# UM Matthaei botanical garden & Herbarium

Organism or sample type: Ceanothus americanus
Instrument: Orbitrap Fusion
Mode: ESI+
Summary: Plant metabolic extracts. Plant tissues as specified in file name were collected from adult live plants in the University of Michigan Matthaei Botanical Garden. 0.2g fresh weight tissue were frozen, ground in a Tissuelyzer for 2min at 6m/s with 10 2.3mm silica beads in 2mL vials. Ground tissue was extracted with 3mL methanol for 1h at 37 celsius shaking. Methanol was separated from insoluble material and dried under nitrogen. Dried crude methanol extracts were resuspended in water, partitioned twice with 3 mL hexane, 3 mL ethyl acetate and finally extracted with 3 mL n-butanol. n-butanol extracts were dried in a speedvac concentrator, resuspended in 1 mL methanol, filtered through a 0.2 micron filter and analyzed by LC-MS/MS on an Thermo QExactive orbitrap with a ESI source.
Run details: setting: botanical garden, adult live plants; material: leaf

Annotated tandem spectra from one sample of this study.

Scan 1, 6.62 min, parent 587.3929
strong (>30%): 73.0289 [C3H5O2+] 95.0858 [C7H11+] 109.1013 [C8H13+] 123.1168 [C9H15+] 135.1166 [C10H15+] 191.1792 [C14H23+] 247.1687 [C16H23O2+] 437.3409 [C30H45O2+ (C5H10O5 lost)] 455.3510 [C30H47O3+ (C5H8O4 lost)] 587.3932 [C35H55O7+ (precursor)]
medium (5-30%): 121.1012 [C9H13+] 149.1323 [C11H17+] 187.0963 [C9H15O4+] 187.1478 [C14H19+] 203.1790 [C15H23+] 315.2312 [C21H31O2+] 369.2781 [C25H37O2+] 533.3616 [C35H49O4+ (3 H2O lost)]
Call: Ion formula C35H55O7+; adduct and structure open.
Possible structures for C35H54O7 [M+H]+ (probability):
18-Dehydroursolic acid 3-arabinoside, CC1=C2C3=CCC4C5(C)CCC(OC6OCC(O)C(O)C6O)C(C)(C)C5CCC4(C)C3(C)CCC2(C(=O)O)CCC1C (7%)
CC1C2C3=CCC4C5(C)CCC(OC6OCC(O)C(O)C6O)C(C)(C)C5CCC4(C)C3(C)CCC23CCC1(C)OC3=O (4%)
none of these (89%)

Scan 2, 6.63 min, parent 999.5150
strong (>30%): 85.0288 [C4H5O2+] 111.0443 [C6H7O2+] 123.1170 [C9H15+] 127.0389 [C6H7O3+] 145.0493 [C6H9O4+] 249.0600 [C9H13O8+] 437.3400 [C30H45O2+] 455.3506 [C30H47O3+]
medium (5-30%): 71.0497 [C4H7O+] 97.0288 [C5H5O2+] 109.1012 [C8H13+] 121.1012 [C9H13+] 129.0543 [C6H9O3+] 135.1165 [C10H15+] 231.0493 [C9H11O7+] 391.2820 547.3766 565.3882 [C36H53O5+]
Call: C50H79O20+; most likely C50H78O20 as [M+H]+. No structure assigned.

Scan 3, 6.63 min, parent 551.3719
strong (>30%): 533.3614 [C35H49O4+ (H2O lost)] 551.3719 [C35H51O5+ (precursor)]
medium (5-30%): 95.0859 [C7H11+] 97.0287 [C5H5O2+] 107.0857 [C8H11+] 109.1014 [C8H13+] 119.0855 [C9H11+] 121.1011 [C9H13+] 123.1172 [C9H15+] 133.1012 [C10H13+] 135.1166 [C10H15+] 161.0957 [C11H13O+] 187.1113 [C13H15O+] 453.3350 [C30H45O3+ (C5H6O2 lost)] 467.3542 [C31H47O3+ (C4H4O2 lost)] 495.3098 [C31H43O5+ (C4H8 lost)] 515.3513 [C35H47O3+ (2 H2O lost)]
weak (<5%): 315.2308 [C21H31O2+]
Call: Best ion formula, uncertain: C35H51O5+.

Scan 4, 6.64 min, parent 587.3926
strong (>30%): 73.0289 [C3H5O2+] 95.0858 [C7H11+] 109.1013 [C8H13+] 121.1012 [C9H13+] 123.1168 [C9H15+] 135.1165 [C10H15+] 191.1790 [C14H23+] 247.1687 [C16H23O2+] 437.3404 [C30H45O2+ (C5H10O5 lost)] 455.3509 [C30H47O3+ (C5H8O4 lost)] 587.3934 [C35H55O7+ (precursor)]
medium (5-30%): 115.0390 [C5H7O3+] 137.1322 [C10H17+] 149.1322 [C11H17+] 187.1477 [C14H19+] 203.1790 [C15H23+] 315.2308 [C21H31O2+] 369.2785 [C25H37O2+]
Call: Ion formula C35H55O7+; adduct and structure open.

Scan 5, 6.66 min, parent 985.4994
strong (>30%): 97.0287 [C5H5O2+] 123.1168 [C9H15+] 437.3405 [C30H45O2+] 455.3511 [C30H47O3+]
medium (5-30%): 85.0288 [C4H5O2+] 109.1013 [C8H13+] 115.0391 [C5H7O3+] 121.1013 [C9H13+] 127.0388 [C6H7O3+] 135.1166 [C10H15+] 145.0493 [C6H9O4+] 191.1788 [C14H23+] 203.1795 [C15H23+] 231.0492 [C9H11O7+] 247.1687 [C16H23O2+] 315.2315 [C21H31O2+] 369.2780 [C25H37O2+] 391.2843 [C24H39O4+]
Call: C49H77O20+; most likely C49H76O20 as [M+H]+. No structure assigned.

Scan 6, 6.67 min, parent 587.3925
strong (>30%): 73.0289 [C3H5O2+] 95.0859 [C7H11+] 109.1013 [C8H13+] 115.0390 [C5H7O3+] 121.1012 [C9H13+] 123.1168 [C9H15+] 135.1167 [C10H15+] 191.1790 [C14H23+] 247.1685 [C16H23O2+] 437.3406 [C30H45O2+ (C5H10O5 lost)] 455.3510 [C30H47O3+ (C5H8O4 lost)] 587.3928 [C35H55O7+ (precursor)]
medium (5-30%): 81.0703 [C6H9+] 149.1320 [C11H17+] 187.1477 [C14H19+] 201.1636 [C15H21+] 203.1792 [C15H23+] 315.2310 [C21H31O2+]
Call: Ion formula C35H55O7+; adduct and structure open.

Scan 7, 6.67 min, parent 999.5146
strong (>30%): 85.0288 [C4H5O2+] 97.0287 [C5H5O2+] 111.0441 [C6H7O2+] 123.1168 [C9H15+] 127.0389 [C6H7O3+] 129.0545 [C6H9O3+] 437.3407 [C30H45O2+] 455.3512 [C30H47O3+]
medium (5-30%): 71.0497 [C4H7O+] 105.0184 [C3H5O4+] 109.1013 [C8H13+] 115.0390 [C5H7O3+] 145.0493 [C6H9O4+] 147.0648 [C6H11O4+] 231.0495 [C9H11O7+] 391.2839 [C24H39O4+] 547.3770 565.3873 [C36H53O5+]
Call: C50H79O20+; most likely C50H78O20 as [M+H]+. No structure assigned. Likely class: Prenol lipids.

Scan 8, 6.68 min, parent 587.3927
strong (>30%): 73.0289 [C3H5O2+] 95.0858 [C7H11+] 109.1013 [C8H13+] 121.1012 [C9H13+] 123.1168 [C9H15+] 135.1167 [C10H15+] 191.1791 [C14H23+] 247.1688 [C16H23O2+] 437.3407 [C30H45O2+ (C5H10O5 lost)] 455.3515 [C30H47O3+ (C5H8O4 lost)] 587.3933 [C35H55O7+ (precursor)]
medium (5-30%): 115.0390 [C5H7O3+] 137.1322 [C10H17+] 149.1322 [C11H17+] 187.1478 [C14H19+] 203.1792 [C15H23+] 315.2307 [C21H31O2+] 369.2775 [C25H37O2+]
Call: Ion formula C35H55O7+; adduct and structure open.
Possible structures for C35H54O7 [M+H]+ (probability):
18-Dehydroursolic acid 3-arabinoside, CC1=C2C3=CCC4C5(C)CCC(OC6OCC(O)C(O)C6O)C(C)(C)C5CCC4(C)C3(C)CCC2(C(=O)O)CCC1C (7%)
CC1C2C3=CCC4C5(C)CCC(OC6OCC(O)C(O)C6O)C(C)(C)C5CCC4(C)C3(C)CCC23CCC1(C)OC3=O (4%)
none of these (89%)

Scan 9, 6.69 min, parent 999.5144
strong (>30%): 85.0288 [C4H5O2+] 97.0287 [C5H5O2+] 111.0442 [C6H7O2+] 123.1168 [C9H15+] 127.0389 [C6H7O3+] 129.0545 [C6H9O3+] 145.0493 [C6H9O4+] 437.3403 [C30H45O2+] 455.3510 [C30H47O3+]
medium (5-30%): 71.0497 [C4H7O+] 83.0495 [C5H7O+] 109.1012 [C8H13+] 115.0390 [C5H7O3+] 147.0648 [C6H11O4+] 231.0492 [C9H11O7+] 391.2849 [C24H39O4+] 547.3779 565.3886 [C36H53O5+]
Call: C50H79O20+; most likely C50H78O20 as [M+H]+. No structure assigned.

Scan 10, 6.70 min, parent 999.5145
strong (>30%): 85.0288 [C4H5O2+] 97.0287 [C5H5O2+] 111.0442 [C6H7O2+] 123.1168 [C9H15+] 129.0546 [C6H9O3+] 437.3410 [C30H45O2+] 455.3513 [C30H47O3+]
medium (5-30%): 71.0497 [C4H7O+] 83.0495 [C5H7O+] 109.1013 [C8H13+] 127.0387 [C6H7O3+] 135.1167 [C10H15+] 145.0492 [C6H9O4+] 231.0495 [C9H11O7+] 247.1684 [C16H23O2+] 391.2835 [C24H39O4+] 547.3785 565.3882 [C36H53O5+]
Call: C50H79O20+; most likely C50H78O20 as [M+H]+. No structure assigned.

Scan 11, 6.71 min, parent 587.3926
strong (>30%): 73.0289 [C3H5O2+] 109.1014 [C8H13+] 121.1012 [C9H13+] 123.1168 [C9H15+] 135.1166 [C10H15+] 191.1791 [C14H23+] 247.1692 [C16H23O2+] 437.3405 [C30H45O2+ (C5H10O5 lost)] 455.3514 [C30H47O3+ (C5H8O4 lost)] 587.3922 [C35H55O7+ (precursor)]
medium (5-30%): 95.0858 [C7H11+] 115.0390 [C5H7O3+] 163.1475 [C12H19+] 201.1631 [C15H21+] 203.1786 [C15H23+] 315.2317 [C21H31O2+] 369.2769 533.3596
Call: Ion formula C35H55O7+; adduct and structure open.
Possible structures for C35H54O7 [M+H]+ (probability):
18-Dehydroursolic acid 3-arabinoside, CC1=C2C3=CCC4C5(C)CCC(OC6OCC(O)C(O)C6O)C(C)(C)C5CCC4(C)C3(C)CCC2(C(=O)O)CCC1C (7%)
CC1C2C3=CCC4C5(C)CCC(OC6OCC(O)C(O)C6O)C(C)(C)C5CCC4(C)C3(C)CCC23CCC1(C)OC3=O (4%)
none of these (89%)

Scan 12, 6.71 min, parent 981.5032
strong (>30%): 85.0288 [C4H5O2+] 123.1167 [C9H15+] 455.3509 [C30H47O3+]
medium (5-30%): 71.0497 [C4H7O+] 95.0856 [C7H11+] 97.0285 [C5H5O2+] 109.1012 [C8H13+] 111.0442 [C6H7O2+] 115.0389 [C5H7O3+] 127.0388 [C6H7O3+] 129.0545 [C6H9O3+] 145.0493 [C6H9O4+] 147.0648 [C6H11O4+] 203.1790 [C15H23+] 279.1075 [C11H19O8+] 437.3403 [C30H45O2+] 533.3606 551.3735 [C35H51O5+]
Call: Ion formula C50H77O19+; adduct and structure open. This ion alone may not settle the call.

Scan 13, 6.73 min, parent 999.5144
strong (>30%): 85.0288 [C4H5O2+] 97.0289 [C5H5O2+] 111.0440 [C6H7O2+] 123.1168 [C9H15+] 127.0388 [C6H7O3+] 129.0546 [C6H9O3+] 215.0546 [C9H11O6+] 437.3409 [C30H45O2+] 455.3507 [C30H47O3+]
medium (5-30%): 83.0495 [C5H7O+] 105.0184 [C3H5O4+] 109.1016 [C8H13+] 145.0497 [C6H9O4+] 203.1792 [C15H23+] 231.0497 [C9H11O7+] 233.0644 473.3620 [C30H49O4+] 547.3785
Call: C50H79O20+; most likely C50H78O20 as [M+H]+. No structure assigned.

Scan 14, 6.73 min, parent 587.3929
strong (>30%): 73.0290 [C3H5O2+] 109.1012 [C8H13+] 123.1169 [C9H15+] 149.1322 [C11H17+] 187.1477 [C14H19+] 191.1791 [C14H23+] 437.3420 [C30H45O2+ (C5H10O5 lost)] 455.3512 [C30H47O3+ (C5H8O4 lost)] 587.3917 [C35H55O7+ (precursor)]
medium (5-30%): 95.0860 [C7H11+] 115.0390 [C5H7O3+] 121.1012 [C9H13+] 135.1167 [C10H15+] 187.0958 [C9H15O4+] 189.1632 [C14H21+] 203.1791 [C15H23+] 247.1691 [C16H23O2+] 315.2311 [C21H31O2+]
Call: Ion formula C35H55O7+; adduct and structure open.
Possible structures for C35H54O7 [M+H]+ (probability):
18-Dehydroursolic acid 3-arabinoside, CC1=C2C3=CCC4C5(C)CCC(OC6OCC(O)C(O)C6O)C(C)(C)C5CCC4(C)C3(C)CCC2(C(=O)O)CCC1C (7%)
CC1C2C3=CCC4C5(C)CCC(OC6OCC(O)C(O)C6O)C(C)(C)C5CCC4(C)C3(C)CCC23CCC1(C)OC3=O (4%)
none of these (89%)

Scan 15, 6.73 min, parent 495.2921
strong (>30%): 495.2918 [C25H44NaO8+ (precursor)]
medium (5-30%): 203.0522 [C6H12NaO6+] 315.2288 [C19H32NaO2+ (C6H12O6 lost)] 317.2451 [C19H34NaO2+ (C6H10O6 lost)]
weak (<5%): 93.0312 [C4H6NaO+] 201.0360
Call: C25H44NaO8+; most likely C25H44O8 as [M+Na]+. No structure assigned.

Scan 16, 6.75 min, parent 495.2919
strong (>30%): 495.2918 [C25H44NaO8+ (precursor)]
medium (5-30%): 203.0520 [C6H12NaO6+] 315.2286 [C19H32NaO2+ (C6H12O6 lost)] 317.2444 [C19H34NaO2+ (C6H10O6 lost)]
weak (<5%): 93.0313 [C4H6NaO+] 188.0848 201.0365 [C6H10NaO6+] 317.0885 333.2396 [C19H34NaO3+ (C6H10O5 lost)]
Call: C25H44NaO8+; most likely C25H44O8 as [M+Na]+. No structure assigned.

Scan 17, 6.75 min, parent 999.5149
strong (>30%): 85.0288 [C4H5O2+] 97.0286 [C5H5O2+] 123.1167 [C9H15+] 127.0388 [C6H7O3+] 437.3407 [C30H45O2+] 455.3511 [C30H47O3+]
medium (5-30%): 105.0183 [C3H5O4+] 109.1010 [C8H13+] 121.1011 [C9H13+] 135.1169 [C10H15+] 145.0493 [C6H9O4+] 203.1784 215.0540 231.0491 [C9H11O7+] 247.1696 [C16H23O2+] 249.0603 [C9H13O8+] 315.2307 [C21H31O2+] 391.2832 [C24H39O4+]
Call: C50H79O20+; most likely C50H78O20 as [M+H]+. No structure assigned. Likely class: Prenol lipids.

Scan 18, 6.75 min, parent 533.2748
strong (>30%): 112.0758 [C6H10NO+] 120.0808 [C8H10N+] 140.0704 [C7H10NO2+] 202.1223 [C13H16NO+] 251.1383 [C13H19N2O3+]
medium (5-30%): 70.0657 [C4H8N+] 223.1433 [C12H19N2O2+] 283.1429 [C17H19N2O2+] 349.1905 [C22H25N2O2+ (C8H12N2O3 lost)] 370.2114 [C21H28N3O3+ (C9H9NO2 lost)] 386.2077 [C21H28N3O4+ (C9H9NO lost)] 533.2737 [C30H37N4O5+ (precursor)]
weak (<5%): 304.1709 [C21H22NO+] 398.2075 [C22H28N3O4+ (C8H9NO lost)]
Call: C30H37N4O5+; most likely C30H36N4O5 as [M+H]+. No structure assigned.
Possible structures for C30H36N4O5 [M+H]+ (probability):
CC(=O)N1CCCC1C(=O)NC1C(=O)NC(Cc2ccccc2)C(=O)NC=Cc2ccc(cc2)OC1C(C)C (in silico) (22%)
none of these (78%)

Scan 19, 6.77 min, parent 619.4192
strong (>30%): 455.3511 [C30H47O3+ (C6H12O5 lost)] 473.3618 [C30H49O4+ (C6H10O4 lost)]
medium (5-30%): 69.0705 [C5H9+] 85.0289 [C4H5O2+] 95.0859 [C7H11+] 109.1013 [C8H13+] 121.1012 [C9H13+] 123.1168 [C9H15+] 135.1168 [C10H15+] 163.1477 [C12H19+] 187.1477 [C14H19+] 191.1789 [C14H23+] 369.2782 [C25H37O2+] 419.3299 437.3411 [C30H45O2+ (C6H14O6 lost)]
weak (<5%): 81.0702 [C6H9+] 149.1324 [C11H17+] 203.1793 [C15H23+]
Call: C36H59O8+; most likely C36H58O8 as [M+H]+. No structure assigned.

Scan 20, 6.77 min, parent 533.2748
strong (>30%): 112.0758 [C6H10NO+] 120.0808 [C8H10N+] 140.0703 [C7H10NO2+] 202.1221 [C13H16NO+] 251.1384 [C13H19N2O3+]
medium (5-30%): 70.0657 [C4H8N+] 223.1438 [C12H19N2O2+] 349.1900 [C22H25N2O2+ (C8H12N2O3 lost)] 370.2114 [C21H28N3O3+ (C9H9NO2 lost)] 386.2060 [C21H28N3O4+ (C9H9NO lost)] 398.2072 [C22H28N3O4+ (C8H9NO lost)] 533.2761 [C30H37N4O5+ (precursor)]
weak (<5%): 212.1065 [C14H14NO+] 283.1420
Call: C30H37N4O5+; most likely C30H36N4O5 as [M+H]+. No structure assigned.
Possible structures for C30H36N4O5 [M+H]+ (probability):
CC(=O)N1CCCC1C(=O)NC1C(=O)NC(Cc2ccccc2)C(=O)NC=Cc2ccc(cc2)OC1C(C)C (in silico) (22%)
none of these (78%)

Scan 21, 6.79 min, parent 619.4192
strong (>30%): 455.3513 [C30H47O3+ (C6H12O5 lost)] 473.3617 [C30H49O4+ (C6H10O4 lost)]
medium (5-30%): 69.0705 [C5H9+] 85.0288 [C4H5O2+] 95.0858 [C7H11+] 109.1014 [C8H13+] 121.1012 [C9H13+] 123.1166 [C9H15+] 135.1166 [C10H15+] 189.1634 [C14H21+] 203.1794 [C15H23+] 369.2773 [C25H37O2+] 419.3309 437.3400 [C30H45O2+ (C6H14O6 lost)]
weak (<5%): 133.1008 [C10H13+] 161.1322 [C12H17+] 163.1479 [C12H19+] 191.1788 [C14H23+]
Call: C36H59O8+; most likely C36H58O8 as [M+H]+. No structure assigned.

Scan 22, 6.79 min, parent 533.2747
strong (>30%): 112.0758 [C6H10NO+] 120.0807 [C8H10N+] 140.0704 [C7H10NO2+] 251.1383 [C13H19N2O3+]
medium (5-30%): 70.0657 [C4H8N+] 202.1223 [C13H16NO+] 223.1441 [C12H19N2O2+] 349.1898 [C22H25N2O2+ (C8H12N2O3 lost)] 386.2073 [C21H28N3O4+ (C9H9NO lost)] 398.2049 533.2750 [C30H37N4O5+ (precursor)]
weak (<5%): 283.1434 [C17H19N2O2+]
Call: C30H37N4O5+; most likely C30H36N4O5 as [M+H]+. No structure assigned.
Possible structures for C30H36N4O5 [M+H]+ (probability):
CC(=O)N1CCCC1C(=O)NC1C(=O)NC(Cc2ccccc2)C(=O)NC=Cc2ccc(cc2)OC1C(C)C (in silico) (22%)
none of these (78%)

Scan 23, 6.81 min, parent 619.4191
strong (>30%): 473.3619 [C30H49O4+ (C6H10O4 lost)]
medium (5-30%): 69.0704 [C5H9+] 85.0288 [C4H5O2+] 95.0856 [C7H11+] 109.1013 [C8H13+] 121.1011 [C9H13+] 123.1170 [C9H15+] 135.1167 [C10H15+] 137.1322 [C10H17+] 191.1790 [C14H23+] 369.2779 [C25H37O2+] 437.3400 [C30H45O2+ (C6H14O6 lost)] 455.3510 [C30H47O3+ (C6H12O5 lost)]
weak (<5%): 133.1009 [C10H13+] 149.1323 [C11H17+] 159.1168 [C12H15+] 201.1631 [C15H21+] 203.1793 [C15H23+]
Call: C36H59O8+; most likely C36H58O8 as [M+H]+. No structure assigned.

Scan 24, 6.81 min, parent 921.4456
strong (>30%): 123.1169 [C9H15+] 127.0389 [C6H7O3+] 231.0493 [C9H11O7+] 455.3517
medium (5-30%): 97.0286 [C5H5O2+] 109.0288 [C6H5O2+] 109.1012 [C8H13+] 135.1166 [C10H15+] 161.1323 [C12H17+] 187.0957 [C9H15O4+] 213.0397 [C9H9O6+] 315.2322 [C21H31O2+] 317.0503 [C12H13O10+] 437.3407 441.2959 [C26H42NaO4+] 533.3617 551.3730 747.5529
Call: Ion formula C45H70NaO18+; adduct and structure open. This ion alone may not settle the call.

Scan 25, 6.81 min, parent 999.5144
strong (>30%): 85.0288 [C4H5O2+] 109.1014 [C8H13+] 123.1168 [C9H15+] 127.0389 [C6H7O3+] 129.0546 [C6H9O3+] 145.0492 [C6H9O4+] 215.0545 [C9H11O6+] 437.3413 [C30H45O2+] 455.3506 [C30H47O3+] 473.3617 [C30H49O4+]
medium (5-30%): 71.0498 [C4H7O+] 83.0498 [C5H7O+] 97.0285 [C5H5O2+] 111.0441 [C6H7O2+] 231.0499 [C9H11O7+] 249.0593 329.0858 [C14H17O9+] 369.2778 [C25H37O2+]
Call: C50H79O20+; most likely C50H78O20 as [M+H]+. No structure assigned.

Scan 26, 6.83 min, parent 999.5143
strong (>30%): 85.0288 [C4H5O2+] 123.1168 [C9H15+] 127.0389 [C6H7O3+] 145.0494 [C6H9O4+] 249.0598 [C9H13O8+] 437.3410 [C30H45O2+] 455.3510 [C30H47O3+]
medium (5-30%): 97.0287 [C5H5O2+] 109.1013 [C8H13+] 129.0544 [C6H9O3+] 135.1164 [C10H15+] 191.1787 [C14H23+] 203.1789 [C15H23+] 215.0546 [C9H11O6+] 231.0498 [C9H11O7+] 247.1692 [C16H23O2+] 315.2310 [C21H31O2+] 473.3622 [C30H49O4+]
Call: Ion formula C50H79O20+; adduct and structure open.

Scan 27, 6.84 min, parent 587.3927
strong (>30%): 73.0290 [C3H5O2+] 109.1012 [C8H13+] 123.1168 [C9H15+] 135.1166 [C10H15+] 247.1687 [C16H23O2+] 437.3404 [C30H45O2+ (C5H10O5 lost)] 455.3509 [C30H47O3+ (C5H8O4 lost)] 551.3726 [C35H51O5+ (2 H2O lost)] 587.3922 [C35H55O7+ (precursor)]
medium (5-30%): 95.0858 [C7H11+] 115.0392 [C5H7O3+] 121.1012 [C9H13+] 187.0962 [C9H15O4+] 187.1479 [C14H19+] 191.1788 [C14H23+] 203.1790 [C15H23+] 315.2311 [C21H31O2+] 533.3613 [C35H49O4+ (3 H2O lost)]
Call: Ion formula C35H55O7+; adduct and structure open.
Possible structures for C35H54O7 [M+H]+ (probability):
18-Dehydroursolic acid 3-arabinoside, CC1=C2C3=CCC4C5(C)CCC(OC6OCC(O)C(O)C6O)C(C)(C)C5CCC4(C)C3(C)CCC2(C(=O)O)CCC1C (7%)
CC1C2C3=CCC4C5(C)CCC(OC6OCC(O)C(O)C6O)C(C)(C)C5CCC4(C)C3(C)CCC23CCC1(C)OC3=O (4%)
none of these (89%)

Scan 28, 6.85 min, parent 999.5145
strong (>30%): 85.0288 [C4H5O2+] 123.1168 [C9H15+] 127.0389 [C6H7O3+] 145.0493 [C6H9O4+] 215.0545 [C9H11O6+] 437.3405 [C30H45O2+] 455.3509 [C30H47O3+]
medium (5-30%): 95.0859 [C7H11+] 97.0288 [C5H5O2+] 105.0184 [C3H5O4+] 109.1014 [C8H13+] 135.1167 [C10H15+] 231.0494 [C9H11O7+] 247.1685 [C16H23O2+] 249.0598 [C9H13O8+] 369.2772 [C25H37O2+] 391.2843 [C24H39O4+] 473.3623 [C30H49O4+]
Call: Ion formula C50H79O20+; adduct and structure open.

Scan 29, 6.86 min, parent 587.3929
strong (>30%): 73.0289 [C3H5O2+] 109.1012 [C8H13+] 123.1168 [C9H15+] 135.1167 [C10H15+] 437.3402 [C30H45O2+ (C5H10O5 lost)] 455.3510 [C30H47O3+ (C5H8O4 lost)] 587.3911 [C35H55O7+ (precursor)]
medium (5-30%): 95.0858 [C7H11+] 115.0390 [C5H7O3+] 121.1012 [C9H13+] 149.1325 [C11H17+] 187.0963 [C9H15O4+] 191.1790 [C14H23+] 203.1791 [C15H23+] 247.1685 [C16H23O2+] 315.2317 [C21H31O2+] 533.3616 [C35H49O4+ (3 H2O lost)] 551.3724 [C35H51O5+ (2 H2O lost)]
Call: Ion formula C35H55O7+; adduct and structure open.
Possible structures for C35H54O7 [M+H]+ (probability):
18-Dehydroursolic acid 3-arabinoside, CC1=C2C3=CCC4C5(C)CCC(OC6OCC(O)C(O)C6O)C(C)(C)C5CCC4(C)C3(C)CCC2(C(=O)O)CCC1C (7%)
CC1C2C3=CCC4C5(C)CCC(OC6OCC(O)C(O)C6O)C(C)(C)C5CCC4(C)C3(C)CCC23CCC1(C)OC3=O (4%)
none of these (89%)
